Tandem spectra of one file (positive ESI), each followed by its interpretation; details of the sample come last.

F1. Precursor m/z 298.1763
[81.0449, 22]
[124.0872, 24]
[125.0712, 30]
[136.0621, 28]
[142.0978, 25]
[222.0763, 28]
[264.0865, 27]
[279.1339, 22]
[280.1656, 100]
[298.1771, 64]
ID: Ion C14H24N3O4+, likely [M+H]+ of C14H23N3O4; structure open. Observed at 0.7 min.
Fragment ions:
  81.0449 C4H5N2+
  124.0872 C6H10N3+
  125.0712 C6H9N2O+
  142.0978 C6H12N3O+
  280.1656 C14H22N3O3+ (H2O lost)
  298.1771 precursor
Structure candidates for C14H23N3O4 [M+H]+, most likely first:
  O=C(O)CCCCCCC(=O)NC(CO)Cc1cnc[nH]1 (in silico), p=0.18
  something else, p=0.82

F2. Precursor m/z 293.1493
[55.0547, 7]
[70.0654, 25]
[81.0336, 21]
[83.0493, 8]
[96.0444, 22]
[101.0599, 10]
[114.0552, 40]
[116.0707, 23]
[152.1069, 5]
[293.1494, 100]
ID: Level 4: C15H20N2O4 | [M+H]+. Observed at 0.7 min.
Fragment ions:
  55.0547 C4H7+
  70.0654 C4H8N+
  81.0336 C5H5O+
  83.0493 C5H7O+
  96.0444 C5H6NO+
  101.0599 C5H9O2+
  114.0552 C5H8NO2+
  116.0707 C5H10NO2+
  152.1069 C9H14NO+
  293.1494 precursor

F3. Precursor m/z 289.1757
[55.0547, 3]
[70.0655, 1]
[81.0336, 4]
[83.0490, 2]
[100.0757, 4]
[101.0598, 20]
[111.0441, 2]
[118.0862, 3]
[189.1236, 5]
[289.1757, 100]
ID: The ion is C13H25N2O5+. Observed at 0.7 min.
Fragment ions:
  55.0547 C4H7+
  70.0655 C4H8N+
  81.0336 C5H5O+
  83.0490 C5H7O+
  100.0757 C5H10NO+
  101.0598 C5H9O2+
  111.0441 C6H7O2+
  118.0862 C5H12NO2+
  189.1236 C8H17N2O3+
  289.1757 precursor

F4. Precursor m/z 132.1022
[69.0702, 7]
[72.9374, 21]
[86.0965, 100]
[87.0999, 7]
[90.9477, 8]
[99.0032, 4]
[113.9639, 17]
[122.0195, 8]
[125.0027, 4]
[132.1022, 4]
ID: Ion C6H14NO2+, likely [M+H]+ of C6H13NO2; structure open. Class: Carboxylic acids and derivatives. Observed at 0.8 min.
Fragment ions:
  69.0702 C5H9+ (CH5NO2 lost)
  86.0965 C5H12N+ (CH2O2 lost)
  132.1022 precursor
Structure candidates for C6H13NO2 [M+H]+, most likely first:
  Leucine, CC(C)CC(N)C(=O)O, p=0.29
  Isoleucine, CCC(C)C(N)C(=O)O, p=0.12
  Norleucine, CCCCC(N)C(=O)O, p=0.05
  something else, p=0.54

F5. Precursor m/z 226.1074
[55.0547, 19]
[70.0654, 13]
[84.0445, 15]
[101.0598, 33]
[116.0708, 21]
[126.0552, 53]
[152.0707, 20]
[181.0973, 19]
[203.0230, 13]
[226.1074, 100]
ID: Ion C11H16NO4+, likely [M+H]+ of C11H15NO4; structure open. Observed at 0.8 min.
Fragment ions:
  55.0547 C4H7+
  70.0654 C4H8N+
  84.0445 C4H6NO+
  101.0598 C5H9O2+
  116.0708 C5H10NO2+
  126.0552 C6H8NO2+
  152.0707 C8H10NO2+ (C3H6O2 lost)
  226.1074 precursor

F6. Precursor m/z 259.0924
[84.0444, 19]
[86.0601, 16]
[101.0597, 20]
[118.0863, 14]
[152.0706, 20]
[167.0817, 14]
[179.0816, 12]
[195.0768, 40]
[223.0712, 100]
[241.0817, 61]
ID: Ion C10H15N2O6+, likely [M+H]+ of C10H14N2O6; structure open. Observed at 0.8 min.
Fragment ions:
  84.0444 C4H6NO+
  86.0601 C4H8NO+
  101.0597 C5H9O2+
  118.0863 C5H12NO2+
  152.0706 C8H10NO2+
  167.0817 C8H11N2O2+ (C2H4O4 lost)
  179.0816 C9H11N2O2+ (CH4O4 lost)
  195.0768 C9H11N2O3+ (CH2O2 + H2O lost)
  223.0712 C10H11N2O4+ (2 H2O lost)
  241.0817 C10H13N2O5+ (H2O lost)
Structure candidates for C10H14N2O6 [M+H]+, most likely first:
  O=C(O)CCC1N=C(O)C(CCC(=O)O)N=C1O, p=0.21
  something else, p=0.79

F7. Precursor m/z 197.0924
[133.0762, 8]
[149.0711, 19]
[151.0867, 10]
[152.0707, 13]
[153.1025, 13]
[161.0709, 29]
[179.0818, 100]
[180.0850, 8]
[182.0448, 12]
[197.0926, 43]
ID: The ion is C9H13N2O3+. Observed at 0.9 min.
Fragment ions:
  133.0762 C8H9N2+ (CH2O2 + H2O lost)
  149.0711 C8H9N2O+ (CH4O2 lost)
  151.0867 C8H11N2O+ (CH2O2 lost)
  152.0707 C8H10NO2+ (CH3NO lost)
  153.1025 C8H13N2O+ (CO2 lost)
  161.0709 C9H9N2O+ (2 H2O lost)
  179.0818 C9H11N2O2+ (H2O lost)
  197.0926 precursor

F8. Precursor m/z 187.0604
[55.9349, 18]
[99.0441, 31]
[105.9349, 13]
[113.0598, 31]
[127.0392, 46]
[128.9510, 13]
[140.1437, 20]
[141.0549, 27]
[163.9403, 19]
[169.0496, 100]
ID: Ion C8H11O5+, likely [M+H]+ of C8H10O5; structure open. Observed at 0.9 min.
Fragment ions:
  99.0441 C5H7O2+ (C3H4O3 lost)
  113.0598 C6H9O2+ (C2H2O3 lost)
  127.0392 C6H7O3+ (C2H4O2 lost)
  141.0549 C7H9O3+ (CH2O2 lost)
  169.0496 C8H9O4+ (H2O lost)

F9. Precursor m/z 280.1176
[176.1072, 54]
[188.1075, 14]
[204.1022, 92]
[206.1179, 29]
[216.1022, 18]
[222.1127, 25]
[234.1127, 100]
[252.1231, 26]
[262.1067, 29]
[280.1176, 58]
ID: Best ion formula, uncertain: C14H18NO5+. Observed at 0.9 min.
Fragment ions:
  176.1072 C11H14NO+
  188.1075 C12H14NO+ (C2H4O4 lost)
  204.1022 C12H14NO2+ (C2H4O3 lost)
  206.1179 C12H16NO2+ (C2H2O3 lost)
  216.1022 C13H14NO2+ (CH2O2 + H2O lost)
  222.1127 C12H16NO3+ (C2H2O2 lost)
  234.1127 C13H16NO3+ (CH2O2 lost)
  252.1231 C13H18NO4+ (CO lost)
  262.1067 C14H16NO4+ (H2O lost)
  280.1176 precursor

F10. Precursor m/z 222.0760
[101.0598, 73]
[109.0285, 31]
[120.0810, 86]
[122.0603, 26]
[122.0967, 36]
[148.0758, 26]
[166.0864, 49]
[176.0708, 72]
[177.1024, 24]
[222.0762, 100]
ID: Ion C11H12NO4+, likely [M+H]+ of C11H11NO4; structure open. Observed at 0.9 min.
Fragment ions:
  101.0598 C5H9O2+
  109.0285 C6H5O2+
  120.0810 C8H10N+
  122.0603 C7H8NO+
  122.0967 C8H12N+ (C3O4 lost)
  148.0758 C9H10NO+ (C2H2O3 lost)
  166.0864 C9H12NO2+ (C2O2 lost)
  176.0708 C10H10NO2+ (CH2O2 lost)
  222.0762 precursor
Structure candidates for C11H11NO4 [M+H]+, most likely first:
  2-(oxaldehydoylamino)-3-phenylpropanoic acid, O=CC(=O)NC(Cc1ccccc1)C(=O)O, p=0.45
  something else, p=0.55

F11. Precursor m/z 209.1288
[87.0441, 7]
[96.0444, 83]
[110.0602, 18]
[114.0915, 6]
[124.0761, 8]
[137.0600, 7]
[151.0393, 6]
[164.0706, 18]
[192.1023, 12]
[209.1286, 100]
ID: The ion is C11H17N2O2+. Observed at 0.9 min.
Fragment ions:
  87.0441 C4H7O2+
  96.0444 C5H6NO+
  110.0602 C6H8NO+ (C5H9NO lost)
  114.0915 C6H12NO+ (C5H5NO lost)
  124.0761 C7H10NO+ (C4H7NO lost)
  137.0600 C8H9O2+ (C3H8N2 lost)
  164.0706 C9H10NO2+ (C2H7N lost)
  192.1023 C11H14NO2+ (NH3 lost)
  209.1286 precursor

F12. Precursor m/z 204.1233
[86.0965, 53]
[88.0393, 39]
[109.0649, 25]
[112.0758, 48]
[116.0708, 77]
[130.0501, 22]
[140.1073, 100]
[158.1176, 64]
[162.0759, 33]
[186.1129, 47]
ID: The ion is C9H18NO4+. Class: Carboxylic acids and derivatives. Observed at 0.9 min.
Fragment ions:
  86.0965 C5H12N+
  88.0393 C3H6NO2+
  109.0649 C7H9O+ (C2H9NO3 lost)
  112.0758 C6H10NO+ (C3H8O3 lost)
  116.0708 C5H10NO2+ (C4H8O2 lost)
  130.0501 C5H8NO3+ (C4H10O lost)
  140.1073 C8H14NO+ (CH2O2 + H2O lost)
  158.1176 C8H16NO2+ (CH2O2 lost)
  162.0759 C6H12NO4+ (C3H6 lost)
  186.1129 C9H16NO3+ (H2O lost)

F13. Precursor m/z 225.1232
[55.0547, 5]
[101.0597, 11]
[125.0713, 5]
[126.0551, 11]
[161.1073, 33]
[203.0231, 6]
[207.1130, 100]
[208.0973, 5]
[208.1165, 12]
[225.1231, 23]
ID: Ion C11H17N2O3+, likely [M+H]+ of C11H16N2O3; structure open. Observed at 0.9 min.
Fragment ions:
  55.0547 C4H7+
  101.0597 C5H9O2+
  125.0713 C6H9N2O+
  126.0551 C6H8NO2+ (C5H9NO lost)
  161.1073 C10H13N2+ (CH2O2 + H2O lost)
  207.1130 C11H15N2O2+ (H2O lost)
  208.0973 C11H14NO3+ (NH3 lost)
  225.1231 precursor

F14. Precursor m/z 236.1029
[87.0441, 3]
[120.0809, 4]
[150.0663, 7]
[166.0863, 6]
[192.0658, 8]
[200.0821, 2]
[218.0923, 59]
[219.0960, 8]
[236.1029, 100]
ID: Ion C11H14N3O3+, likely [M+H]+ of C11H13N3O3; structure open. Observed at 0.9 min.
Fragment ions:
  87.0441 C4H7O2+
  120.0809 C8H10N+
  150.0663 C7H8N3O+ (C4H6O2 lost)
  166.0863 C9H12NO2+ (C2H2N2O lost)
  192.0658 C10H10NO3+ (CH4N2 lost)
  218.0923 C11H12N3O2+ (H2O lost)
  236.1029 precursor
Structure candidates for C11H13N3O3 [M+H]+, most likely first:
  4-[(2-oxo-1,3-dihydrobenzimidazol-5-yl)amino]butanoic acid, O=C(O)CCCNc1ccc2[nH]c(=O)[nH]c2c1, p=0.49
  something else, p=0.51

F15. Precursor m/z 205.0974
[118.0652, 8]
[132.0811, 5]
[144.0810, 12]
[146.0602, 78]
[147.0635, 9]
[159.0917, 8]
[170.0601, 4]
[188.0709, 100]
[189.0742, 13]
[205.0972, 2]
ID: Neutral formula C11H12N2O2 ([M+H]+); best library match Tryptophan, SMILES NC(Cc1c[nH]c2ccccc12)C(=O)O. The isomer O=C(O)CNCc1c[nH]c2ccccc12 fits about as well. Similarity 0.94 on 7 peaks. Observed at 1.0 min.
Fragment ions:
  118.0652 C8H8N+ (C3H5NO2 lost)
  132.0811 C9H10N+ (C2H3NO2 lost)
  144.0810 C10H10N+ (CH3NO2 lost)
  146.0602 C9H8NO+ (C2H5NO lost)
  159.0917 C10H11N2+ (CH2O2 lost)
  170.0601 C11H8NO+ (H2O + NH3 lost)
  188.0709 C11H10NO2+ (NH3 lost)
  205.0972 precursor

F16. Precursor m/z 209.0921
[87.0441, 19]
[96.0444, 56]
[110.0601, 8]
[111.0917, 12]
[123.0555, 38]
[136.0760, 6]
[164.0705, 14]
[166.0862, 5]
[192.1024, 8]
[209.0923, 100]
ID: The ion is C10H13N2O3+. Observed at 1.0 min.
Fragment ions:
  87.0441 C4H7O2+
  96.0444 C5H6NO+
  110.0601 C6H8NO+ (C4H5NO2 lost)
  111.0917 C6H11N2+ (C4H2O3 lost)
  123.0555 C6H7N2O+ (C4H6O2 lost)
  136.0760 C8H10NO+ (C2H3NO2 lost)
  164.0705 C9H10NO2+ (CH3NO lost)
  166.0862 C9H12NO2+ (HNCO lost)
  209.0923 precursor

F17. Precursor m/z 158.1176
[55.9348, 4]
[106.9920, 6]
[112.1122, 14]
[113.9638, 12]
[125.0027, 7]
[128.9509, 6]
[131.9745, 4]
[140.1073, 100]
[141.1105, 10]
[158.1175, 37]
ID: The ion is C8H16NO2+. Observed at 1.0 min.
Fragment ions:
  112.1122 C7H14N+ (CH2O2 lost)
  140.1073 C8H14NO+ (H2O lost)
  158.1175 precursor

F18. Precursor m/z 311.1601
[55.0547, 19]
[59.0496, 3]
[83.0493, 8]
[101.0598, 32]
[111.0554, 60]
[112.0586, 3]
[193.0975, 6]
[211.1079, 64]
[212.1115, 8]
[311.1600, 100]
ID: C15H23N2O5+ fits the precursor and fragments; [M+H]+ of C15H22N2O5. Structure not assigned. Observed at 1.0 min.
Fragment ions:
  55.0547 C4H7+
  59.0496 C3H7O+
  83.0493 C5H7O+
  101.0598 C5H9O2+
  111.0554 C5H7N2O+
  193.0975 C10H13N2O2+
  211.1079 C10H15N2O3+
  311.1600 precursor

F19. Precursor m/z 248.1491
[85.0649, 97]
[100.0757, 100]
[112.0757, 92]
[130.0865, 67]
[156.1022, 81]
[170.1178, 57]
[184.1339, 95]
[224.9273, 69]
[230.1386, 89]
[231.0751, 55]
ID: Ion C11H22NO5+, likely [M+H]+ of C11H21NO5; structure open. Observed at 1.0 min.
Fragment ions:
  85.0649 C5H9O+
  100.0757 C5H10NO+
  112.0757 C6H10NO+
  130.0865 C6H12NO2+
  156.1022 C8H14NO2+ (C3H8O3 lost)
  170.1178 C9H16NO2+ (C2H6O3 lost)
  184.1339 C10H18NO2+ (CH2O2 + H2O lost)
  230.1386 C11H20NO4+ (H2O lost)

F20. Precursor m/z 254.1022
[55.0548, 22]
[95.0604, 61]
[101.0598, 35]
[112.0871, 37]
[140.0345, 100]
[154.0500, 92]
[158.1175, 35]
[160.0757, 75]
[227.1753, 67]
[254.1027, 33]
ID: Best ion formula, uncertain: C12H16NO5+. Observed at 1.0 min.
Fragment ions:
  55.0548 C4H7+
  101.0598 C5H9O2+
  140.0345 C6H6NO3+
  154.0500 C7H8NO3+
  160.0757 C10H10NO+ (C2H6O4 lost)
  254.1027 precursor

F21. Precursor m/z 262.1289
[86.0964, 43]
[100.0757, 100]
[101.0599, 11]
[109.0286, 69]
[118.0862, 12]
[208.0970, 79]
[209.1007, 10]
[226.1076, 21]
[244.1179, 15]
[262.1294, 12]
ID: Ion C11H20NO6+, likely [M+H]+ of C11H19NO6; structure open. Observed at 1.0 min.
Fragment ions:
  86.0964 C5H12N+
  100.0757 C5H10NO+
  101.0599 C5H9O2+
  109.0286 C6H5O2+
  118.0862 C5H12NO2+
  208.0970 C11H14NO3+ (3 H2O lost)
  226.1076 C11H16NO4+ (2 H2O lost)
  244.1179 C11H18NO5+ (H2O lost)
  262.1294 precursor
Structure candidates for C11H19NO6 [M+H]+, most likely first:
  CC(O)(CC(=O)O)CC(=O)NCCCCC(=O)O (in silico), p=0.14
  something else, p=0.86

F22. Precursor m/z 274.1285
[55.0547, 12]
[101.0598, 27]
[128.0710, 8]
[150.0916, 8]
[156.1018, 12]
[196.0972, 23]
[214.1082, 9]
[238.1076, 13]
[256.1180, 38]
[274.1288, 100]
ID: The ion is C12H20NO6+. Observed at 1.1 min.
Fragment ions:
  55.0547 C4H7+
  101.0598 C5H9O2+
  128.0710 C6H10NO2+
  150.0916 C9H12NO+
  156.1018 C8H14NO2+
  196.0972 C10H14NO3+ (C2H6O3 lost)
  214.1082 C10H16NO4+ (C2H4O2 lost)
  238.1076 C12H16NO4+ (2 H2O lost)
  256.1180 C12H18NO5+ (H2O lost)
  274.1288 precursor

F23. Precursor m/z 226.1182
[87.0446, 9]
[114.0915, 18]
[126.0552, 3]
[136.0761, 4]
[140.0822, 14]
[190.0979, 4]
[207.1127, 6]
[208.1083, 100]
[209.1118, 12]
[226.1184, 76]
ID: Ion C10H16N3O3+, likely [M+H]+ of C10H15N3O3; structure open. Observed at 1.1 min.
Fragment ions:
  87.0446 C4H7O2+
  114.0915 C6H12NO+
  136.0761 C8H10NO+ (C2H6N2O2 lost)
  140.0822 C6H10N3O+ (C4H6O2 lost)
  208.1083 C10H14N3O2+ (H2O lost)
  226.1184 precursor
Structure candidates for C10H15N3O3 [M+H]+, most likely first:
  O=C(O)CCCn1nc2n(c1=O)CCCC2, p=0.07
  4-[(4-methoxy-6-methylpyrimidin-2-yl)amino]butanoic acid, COc1cc(C)nc(NCCCC(=O)O)n1, p=0.07
  something else, p=0.86

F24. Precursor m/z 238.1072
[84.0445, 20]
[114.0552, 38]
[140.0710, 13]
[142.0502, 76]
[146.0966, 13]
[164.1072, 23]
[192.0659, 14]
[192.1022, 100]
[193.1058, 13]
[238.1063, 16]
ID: Ion C12H16NO4+, likely [M+H]+ of C12H15NO4; structure open. Observed at 1.1 min.
Fragment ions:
  84.0445 C4H6NO+
  114.0552 C5H8NO2+
  140.0710 C7H10NO2+ (C5H6O2 lost)
  142.0502 C6H8NO3+ (C6H8O lost)
  146.0966 C10H12N+ (C2H4O4 lost)
  164.1072 C10H14NO+ (C2H2O3 lost)
  192.0659 C10H10NO3+ (C2H6O lost)
  192.1022 C11H14NO2+ (CH2O2 lost)
  238.1063 precursor

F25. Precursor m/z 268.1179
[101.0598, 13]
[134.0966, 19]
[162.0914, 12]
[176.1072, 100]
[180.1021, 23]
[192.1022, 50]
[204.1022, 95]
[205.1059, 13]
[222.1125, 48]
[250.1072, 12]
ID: The ion is C13H18NO5+. Observed at 1.1 min.
Fragment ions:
  101.0598 C5H9O2+
  134.0966 C9H12N+
  162.0914 C10H12NO+
  176.1072 C11H14NO+ (C2H4O4 lost)
  180.1021 C10H14NO2+ (C3H4O3 lost)
  192.1022 C11H14NO2+ (C2H4O3 lost)
  204.1022 C12H14NO2+ (CH2O2 + H2O lost)
  222.1125 C12H16NO3+ (CH2O2 lost)
  250.1072 C13H16NO4+ (H2O lost)

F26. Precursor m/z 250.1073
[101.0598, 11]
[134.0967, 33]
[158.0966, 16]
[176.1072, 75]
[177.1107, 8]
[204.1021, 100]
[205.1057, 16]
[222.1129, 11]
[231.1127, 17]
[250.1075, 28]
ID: The ion is C13H16NO4+. Observed at 1.1 min.
Fragment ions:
  101.0598 C5H9O2+
  134.0967 C9H12N+
  158.0966 C11H12N+ (C2H4O4 lost)
  176.1072 C11H14NO+ (C2H2O3 lost)
  204.1021 C12H14NO2+ (CH2O2 lost)
  222.1129 C12H16NO3+ (CO lost)
  250.1075 precursor

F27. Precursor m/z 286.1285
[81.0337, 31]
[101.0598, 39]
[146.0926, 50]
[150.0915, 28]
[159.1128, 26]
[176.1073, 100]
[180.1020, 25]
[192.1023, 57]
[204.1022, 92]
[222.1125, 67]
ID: Ion C13H20NO6+, likely [M+H]+ of C13H19NO6; structure open. Observed at 1.2 min.
Fragment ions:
  81.0337 C5H5O+
  101.0598 C5H9O2+
  150.0915 C9H12NO+
  176.1073 C11H14NO+
  180.1020 C10H14NO2+
  192.1023 C11H14NO2+ (C2H6O4 lost)
  204.1022 C12H14NO2+ (CH6O4 lost)
  222.1125 C12H16NO3+ (CH2O2 + H2O lost)

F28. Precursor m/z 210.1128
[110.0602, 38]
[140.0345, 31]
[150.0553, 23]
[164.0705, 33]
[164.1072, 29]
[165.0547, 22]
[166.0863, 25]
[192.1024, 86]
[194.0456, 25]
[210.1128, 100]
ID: Ion C11H16NO3+, likely [M+H]+ of C11H15NO3; structure open. Observed at 1.2 min.
Fragment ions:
  110.0602 C6H8NO+
  140.0345 C6H6NO3+ (C5H10 lost)
  150.0553 C8H8NO2+ (C3H8O lost)
  164.0705 C9H10NO2+ (C2H6O lost)
  164.1072 C10H14NO+ (CH2O2 lost)
  165.0547 C9H9O3+ (C2H7N lost)
  166.0863 C9H12NO2+ (C2H4O lost)
  192.1024 C11H14NO2+ (H2O lost)
  210.1128 precursor
Structure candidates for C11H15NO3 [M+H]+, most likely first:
  p-Lactophenetide, CCOc1ccc(NC(=O)C(C)O)cc1, p=0.17
  something else, p=0.83

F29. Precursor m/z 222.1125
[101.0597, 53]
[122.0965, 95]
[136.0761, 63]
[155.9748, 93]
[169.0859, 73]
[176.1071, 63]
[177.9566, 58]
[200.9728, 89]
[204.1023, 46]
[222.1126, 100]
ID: The ion is C12H16NO3+. Observed at 1.2 min.
Fragment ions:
  101.0597 C5H9O2+
  122.0965 C8H12N+
  136.0761 C8H10NO+ (C4H6O2 lost)
  169.0859 C9H13O3+ (C3H3N lost)
  176.1071 C11H14NO+ (CH2O2 lost)
  204.1023 C12H14NO2+ (H2O lost)
  222.1126 precursor

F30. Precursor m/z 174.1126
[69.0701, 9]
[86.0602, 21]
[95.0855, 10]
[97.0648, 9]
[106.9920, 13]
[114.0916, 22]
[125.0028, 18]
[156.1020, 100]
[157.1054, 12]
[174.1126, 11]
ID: The ion is C8H16NO3+. May be an in-source fragment. Observed at 1.2 min.
Fragment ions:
  69.0701 C5H9+
  86.0602 C4H8NO+ (C4H8O2 lost)
  95.0855 C7H11+ (CH5NO3 lost)
  97.0648 C6H9O+ (C2H7NO2 lost)
  114.0916 C6H12NO+ (C2H4O2 lost)
  156.1020 C8H14NO2+ (H2O lost)
  174.1126 precursor

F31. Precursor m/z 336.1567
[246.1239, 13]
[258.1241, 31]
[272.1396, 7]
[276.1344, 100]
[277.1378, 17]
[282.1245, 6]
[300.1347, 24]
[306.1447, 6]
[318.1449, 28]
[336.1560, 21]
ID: Ion C16H22N3O5+, likely [M+H]+ of C16H21N3O5; structure open. Observed at 1.2 min.
Fragment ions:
  246.1239 C13H16N3O2+ (C3H6O3 lost)
  258.1241 C14H16N3O2+ (C2H6O3 lost)
  272.1396 C15H18N3O2+ (CH2O2 + H2O lost)
  276.1344 C14H18N3O3+ (C2H4O2 lost)
  282.1245 C16H16N3O2+ (3 H2O lost)
  300.1347 C16H18N3O3+ (2 H2O lost)
  306.1447 C15H20N3O4+ (CH2O lost)
  318.1449 C16H20N3O4+ (H2O lost)
  336.1560 precursor

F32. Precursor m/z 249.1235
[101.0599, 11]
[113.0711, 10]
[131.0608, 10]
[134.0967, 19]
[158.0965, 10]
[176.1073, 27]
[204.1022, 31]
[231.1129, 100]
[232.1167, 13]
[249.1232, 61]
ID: The ion is C13H17N2O3+. Observed at 1.2 min.
Fragment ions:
  101.0599 C5H9O2+
  113.0711 C5H9N2O+
  131.0608 C8H7N2+
  134.0967 C9H12N+
  158.0965 C11H12N+ (C2H5NO3 lost)
  176.1073 C11H14NO+ (C2H3NO2 lost)
  204.1022 C12H14NO2+ (CH3NO lost)
  231.1129 C13H15N2O2+ (H2O lost)
  249.1232 precursor

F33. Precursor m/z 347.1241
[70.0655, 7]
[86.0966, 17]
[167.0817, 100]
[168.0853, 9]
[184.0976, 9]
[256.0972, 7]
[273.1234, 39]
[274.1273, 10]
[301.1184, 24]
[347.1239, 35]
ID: Ion C17H19N2O6+, likely [M+H]+ of C17H18N2O6; structure open. Observed at 1.2 min.
Fragment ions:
  70.0655 C4H8N+
  86.0966 C5H12N+
  167.0817 C8H11N2O2+
  184.0976 C9H14NO3+
  256.0972 C15H14NO3+ (C2H5NO3 lost)
  273.1234 C15H17N2O3+ (C2H2O3 lost)
  301.1184 C16H17N2O4+ (CH2O2 lost)
  347.1239 precursor

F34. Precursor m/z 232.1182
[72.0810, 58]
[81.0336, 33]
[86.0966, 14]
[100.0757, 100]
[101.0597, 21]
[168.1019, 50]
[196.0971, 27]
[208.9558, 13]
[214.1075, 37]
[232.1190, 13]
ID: Ion C10H18NO5+, likely [M+H]+ of C10H17NO5; structure open. Observed at 1.3 min.
Fragment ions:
  72.0810 C4H10N+
  81.0336 C5H5O+
  86.0966 C5H12N+
  100.0757 C5H10NO+
  101.0597 C5H9O2+
  168.1019 C9H14NO2+ (CH2O2 + H2O lost)
  196.0971 C10H14NO3+ (2 H2O lost)
  214.1075 C10H16NO4+ (H2O lost)
  232.1190 precursor
Structure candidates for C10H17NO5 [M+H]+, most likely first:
  CC(CC(=O)O)C(=O)NC(C(=O)O)C(C)C (in silico), p=0.13
  CC(CC(=O)NC(C(=O)O)C(C)C)C(=O)O (in silico), p=0.05
  something else, p=0.82

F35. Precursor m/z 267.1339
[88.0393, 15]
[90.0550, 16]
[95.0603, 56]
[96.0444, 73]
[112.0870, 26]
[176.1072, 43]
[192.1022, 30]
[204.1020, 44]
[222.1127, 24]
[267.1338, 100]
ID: Best ion formula, uncertain: C13H19N2O4+. Observed at 1.3 min.
Fragment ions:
  88.0393 C3H6NO2+
  90.0550 C3H8NO2+
  95.0603 C5H7N2+
  96.0444 C5H6NO+
  176.1072 C11H14NO+ (C2H5NO3 lost)
  192.1022 C11H14NO2+ (C2H5NO2 lost)
  204.1020 C12H14NO2+ (CH5NO2 lost)
  222.1127 C12H16NO3+ (CH3NO lost)
  267.1338 precursor

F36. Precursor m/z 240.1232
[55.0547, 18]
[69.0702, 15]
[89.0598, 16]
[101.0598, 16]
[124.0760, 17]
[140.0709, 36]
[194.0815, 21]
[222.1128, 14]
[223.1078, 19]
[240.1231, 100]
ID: The ion is C12H18NO4+. Observed at 1.3 min.
Fragment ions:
  55.0547 C4H7+
  69.0702 C5H9+
  89.0598 C4H9O2+
  101.0598 C5H9O2+
  124.0760 C7H10NO+
  140.0709 C7H10NO2+
  194.0815 C10H12NO3+ (C2H6O lost)
  222.1128 C12H16NO3+ (H2O lost)
  240.1231 precursor

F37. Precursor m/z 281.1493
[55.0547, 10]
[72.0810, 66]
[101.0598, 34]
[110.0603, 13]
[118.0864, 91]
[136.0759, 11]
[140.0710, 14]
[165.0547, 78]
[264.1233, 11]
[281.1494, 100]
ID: Ion C14H21N2O4+, likely [M+H]+ of C14H20N2O4; structure open. Observed at 1.3 min.
Fragment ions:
  55.0547 C4H7+
  72.0810 C4H10N+
  101.0598 C5H9O2+
  110.0603 C6H8NO+
  118.0864 C5H12NO2+
  136.0759 C8H10NO+
  140.0710 C7H10NO2+
  165.0547 C9H9O3+
  264.1233 C14H18NO4+ (NH3 lost)
  281.1494 precursor

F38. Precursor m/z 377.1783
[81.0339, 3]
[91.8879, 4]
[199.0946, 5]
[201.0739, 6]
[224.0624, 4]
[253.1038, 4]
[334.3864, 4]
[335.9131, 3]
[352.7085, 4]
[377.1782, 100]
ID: Unassigned. Observed at 1.4 min.

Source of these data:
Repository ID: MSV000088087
